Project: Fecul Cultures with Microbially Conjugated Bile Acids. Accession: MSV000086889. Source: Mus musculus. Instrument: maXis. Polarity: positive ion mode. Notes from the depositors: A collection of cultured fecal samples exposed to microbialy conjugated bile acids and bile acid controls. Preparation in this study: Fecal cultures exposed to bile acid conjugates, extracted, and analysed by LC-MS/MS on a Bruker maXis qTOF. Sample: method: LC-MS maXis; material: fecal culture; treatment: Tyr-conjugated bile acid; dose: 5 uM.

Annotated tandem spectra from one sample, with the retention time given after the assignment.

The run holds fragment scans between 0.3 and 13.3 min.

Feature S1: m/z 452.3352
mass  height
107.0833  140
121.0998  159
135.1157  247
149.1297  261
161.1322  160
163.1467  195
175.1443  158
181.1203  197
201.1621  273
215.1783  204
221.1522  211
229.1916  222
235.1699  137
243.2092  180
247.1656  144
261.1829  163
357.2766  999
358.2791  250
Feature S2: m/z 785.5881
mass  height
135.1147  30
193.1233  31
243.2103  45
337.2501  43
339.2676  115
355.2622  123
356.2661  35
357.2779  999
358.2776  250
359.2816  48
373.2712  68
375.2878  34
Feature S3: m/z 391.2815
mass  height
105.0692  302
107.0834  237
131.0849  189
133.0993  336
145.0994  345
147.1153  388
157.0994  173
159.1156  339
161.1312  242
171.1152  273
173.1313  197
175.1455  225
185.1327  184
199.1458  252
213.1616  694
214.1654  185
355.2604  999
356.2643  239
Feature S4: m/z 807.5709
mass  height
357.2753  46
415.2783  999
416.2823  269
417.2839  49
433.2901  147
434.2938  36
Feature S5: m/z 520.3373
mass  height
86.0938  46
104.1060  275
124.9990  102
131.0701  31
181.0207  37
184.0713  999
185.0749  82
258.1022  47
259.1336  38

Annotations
S1 (452.3352): Peaks explained: 357.2766 C24H37O2+, 229.1916 C17H25+, 221.1522 C14H21O2+, 215.1783 C16H23+, 201.1621 C15H21+, 135.1157 C10H15+. C26H46NO5+; most likely C26H42O5 as [M+NH4]+. No structure assigned. Class: Steroids and steroid derivatives. Retention 6.3 min.
Chance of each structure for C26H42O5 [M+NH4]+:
CC(=O)OC1CCC2(C)C(CCC3C2CC(O)C2(C)C(C(C)CCC(=O)O)CCC32)C1 (26%)
CC(=O)OC1CC2C(CCC3CC(O)CCC32C)C2CCC(C(C)CCC(=O)O)C12C (11%)
CC(=O)OC1CCC2(C)C3CCC4(C)C(C(C)CCC(=O)O)CCC4C3CCC2(O)C1 (4%)
CC(=O)OC1CC2CC(O)CCC2(C)C2CCC3(C)C(C(C)CCC(=O)O)CCC3C12 (4%)
CC(=O)OC1CCC2(C)C(C1)CC(O)C1C2CCC2(C)C(C(C)CCC(=O)O)CCC12 (3%)
other (52%)
S2 (785.5881): Composition C48H81O8+; not identified further. Class: Steroids and steroid derivatives. Retention 6.4 min.
Chance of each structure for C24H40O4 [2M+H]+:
Deoxycholic acid, CC(CCC(=O)O)C1CCC2C3CCC4CC(O)CCC4(C)C3CC(O)C12C (30%)
ChenoDeoxyCholic acid, CC(CCC(=O)O)C1CCC2C3C(O)CC4CC(O)CCC4(C)C3CCC12C (13%)
Hyodeoxycholic acid, CC(CCC(=O)O)C1CCC2C3CC(O)C4CC(O)CCC4(C)C3CCC12C (5%)
CC(CCC(=O)O)C1CCC2C3CCC4CC(O)CCC4(C)C3C(O)CC12C (4%)
1beta,3alpha-Dihydroxy-5beta-cholan-24-oic Acid, CC(CCC(=O)O)C1CCC2C3CCC4CC(O)CC(O)C4(C)C3CCC12C (3%)
other (45%)
S3 (391.2815): [M+H-H2O]+ of cholic acid (C24H40O5); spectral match. CC(CCC(=O)O)C1CCC2C3C(O)CC4CC(O)CCC4(C)C3CC(O)C12C. Belongs to Lipids and lipid-like molecules > Steroids and steroid derivatives. Retention 5.4 min.
S4 (807.5709): Composition C48H80NaO8+; not identified further. Class: Steroids and steroid derivatives. Retention 6.2 min.
S5 (520.3373): Fragments are those of a lysophosphatidylcholine. Mass fits LPC 18:2, C26H50NO7P, as [M+H]+. Retention 6.5 min.
